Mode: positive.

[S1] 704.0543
644.0160|1.00 = C17H17F3NO22+ (CH4N2O lost)
645.0134|0.16 = C16H16F3N2O22+ (C2H5NO lost)
555.9881|0.07
601.4431|0.07
419.0386|0.06
622.0244|0.05
537.0308|0.05
584.5010|0.05
446.5296|0.05
543.8221|0.05
288.1049|0.04
403.9311|0.04
552.7438|0.04
633.9852|0.04 = C17H11F3N3O20+ (CH10O3 lost)
291.0886|0.04 = C9H17F2O8+
486.1016|0.04
581.8840|0.04
487.0173|0.04
525.5360|0.04
530.7850|0.04
375.8440|0.03
545.0829|0.03
610.9722|0.03
Interpretation: Ion C18H21F3N3O23+; neutral C18H20F3N3O23, RDBE 9; structure open. RT = 1.6 min

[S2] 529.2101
529.2095|1.00 = precursor
292.0954|0.31 = C18H14NO3+
238.1237|0.09
293.0991|0.05
260.1044|0.04 = C16H15NNaO+
239.1266|0.02
117.0661|0.02 = C4H9N2O2+
115.0525|0.01
292.0582|0.01
282.0776|0.01
261.1125|0.01
329.0822|0.01
453.5350|0.01
142.0633|0.01
512.3200|0.01
Interpretation: [M+Na]+ of C32H30N2O4: Asperphenamate, O=C(NC(COC(=O)C(Cc1ccccc1)NC(=O)c1ccccc1)Cc1ccccc1)c1ccccc1. Likely class: Carboxylic acids and derivatives. Estimated probability 0.95. RT = 5.6 min.
Candidates for C32H30N2O4 [M+Na]+, with the chance of each: Asperphenamate, O=C(NC(COC(=O)C(Cc1ccccc1)NC(=O)c1ccccc1)Cc1ccccc1)c1ccccc1: 95% | something else: 5%

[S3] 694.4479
694.4474|1.00 = precursor
691.4988|0.18
184.0728|0.12 = C5H15NO4P+
133.0900|0.08
177.1126|0.08
582.4139|0.08
417.2613|0.07
668.8445|0.06
388.7799|0.06
89.0555|0.06
485.3935|0.06
692.5046|0.06
199.1079|0.06
427.0835|0.06
472.2848|0.06
201.1244|0.05
691.9702|0.05
111.0362|0.04
191.1787|0.04 = C14H23+
289.7566|0.04
134.0920|0.04
169.1019|0.04
251.1860|0.04 = C12H27O5+
211.0891|0.03
467.2053|0.03 = C23H34NO7P+•
659.4035|0.03 = C38H60O7P+ (H2O + NH3 lost)
117.0680|0.03
333.1830|0.03
437.1801|0.03
464.9674|0.03
478.9053|0.03
653.3948|0.03
Interpretation: PC 30:6, C38H64NO8P, [M+H]+; phosphatidylcholine by its class-specific fragments. RT = 7.4 min

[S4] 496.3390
184.0728|1.00 = C5H15NO4P+
111.0591|0.10
494.3277|0.10
307.2417|0.10
475.2435|0.09
457.3607|0.09
404.1514|0.08
301.1674|0.08
478.7282|0.07
335.2228|0.07
475.1931|0.07
159.1286|0.06
183.0215|0.06
182.1807|0.06
447.3352|0.06
147.1232|0.05
475.1283|0.05
171.0559|0.05
237.1393|0.05
255.0675|0.05
275.9773|0.05
467.8907|0.05
448.9939|0.05
236.1527|0.05
309.0311|0.05
345.1977|0.05
398.9101|0.05
475.7572|0.05
423.1863|0.05
219.1296|0.04
311.2030|0.04
313.0950|0.04
431.2596|0.04
446.7909|0.04
478.3458|0.04
Interpretation: The ion is C24H51NO7P+. Estimated probability 0.91. RT = 5.9 min
